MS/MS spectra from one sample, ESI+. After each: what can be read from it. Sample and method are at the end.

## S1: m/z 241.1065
69.0338: 12 [C4H5O+ (C8H12O4 lost)]
71.0494: 16 [C4H7O+ (C8H10O4 lost)]
83.0493: 12 [C5H7O+ (C7H10O4 lost)]
93.0699: 16 [C7H9+ (C5H8O5 lost)]
95.0492: 35 [C6H7O+ (C6H10O4 lost)]
95.0856: 18 [C7H11+ (C5H6O5 lost)]
97.0649: 16 [C6H9O+ (C6H8O4 lost)]
99.0441: 74 [C5H7O2+ (C7H10O3 lost)]
101.0598: 15 [C5H9O2+ (C7H8O3 lost)]
107.0856: 17 [C8H11+ (C4H6O5 lost)]
109.0649: 22 [C7H9O+ (C5H8O4 lost)]
111.0441: 14 [C6H7O2+ (C6H10O3 lost)]
111.0805: 16 [C7H11O+ (C5H6O4 lost)]
121.0648: 14 [C8H9O+ (C4H8O4 lost)]
123.0804: 28
125.0598: 12 [C7H9O2+ (C5H8O3 lost)]
135.0805: 41
137.0962: 14 [C9H13O+ (C3H4O4 lost)]
139.0754: 12 [C8H11O2+ (C4H6O3 lost)]
141.0911: 14 [C8H13O2+ (C4H4O3 lost)]
149.0962: 15
153.0911: 13 [C9H13O2+ (C3H4O3 lost)]
159.0806: 14 [C11H11O+ (CH6O4 lost)]
163.0755: 27 [C10H11O2+ (C2H6O3 lost)]
163.1118: 16 [C11H15O+ (CH2O4 lost)]
165.0911: 22 [C10H13O2+ (C2H4O3 lost)]
177.0911: 42 [C11H13O2+ (CH2O2 + H2O lost)]
181.0852: 100 [C10H13O3+ (C2H4O2 lost)]
183.1017: 25 [C10H15O3+ (C2H2O2 lost)]
195.1017: 45 [C11H15O3+ (CH2O2 lost)]
205.0862: 27 [C12H13O3+ (2 H2O lost)]
205.1221: 15
217.0385: 17
223.0965: 36 [C12H15O4+ (H2O lost)]
223.1317: 21
241.1055: 53 [C12H17O5+ (precursor)]
Call: Ion formula C12H17O5+; adduct and structure open. It comes off at 1.5 min.

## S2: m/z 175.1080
58.0292: 7 [C2H4NO+ (C5H11NO2 lost)]
73.0399: 9 [C2H5N2O+ (C5H10O2 lost)]
101.0346: 100 [C3H5N2O2+ (C4H10O lost)]
101.0710: 4 [C4H9N2O+ (C3H6O2 lost)]
102.0378: 4
104.0706: 6 [C4H10NO2+ (C3H5NO lost)]
129.0659: 21 [C5H9N2O2+ (C2H6O lost)]
141.0911: 6
175.1079: 25 [C7H15N2O3+ (precursor)]
Call: Ion C7H15N2O3+, likely [M+H]+ of C7H14N2O3; structure open. It comes off at 1.4 min.
Ranked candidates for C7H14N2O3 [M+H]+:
  4,5-diethoxyimidazolidin-2-one, CCOC1NC(=O)NC1OCC 0.34
  none of these 0.66

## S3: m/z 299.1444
89.0597: 3
114.0914: 97 [C6H12NO+ (C4H11NO7 lost)]
115.0949: 7
133.0861: 3
239.1251: 6 [C8H19N2O6+ (C2H4O2 lost)]
239.1491: 3
281.1351: 7 [C10H21N2O7+ (H2O lost)]
299.1457: 100 [C10H23N2O8+ (precursor)]
Call: Ion C10H23N2O8+; neutral C10H22N2O8, RDBE 1; structure open. It comes off at 1.0 min.

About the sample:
Source: Homo sapiens
MS platform: Q Exactive
Time: day 1
Method: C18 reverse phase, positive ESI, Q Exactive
Extract: ethanol-water (9:1)
Material: oral cavity swab
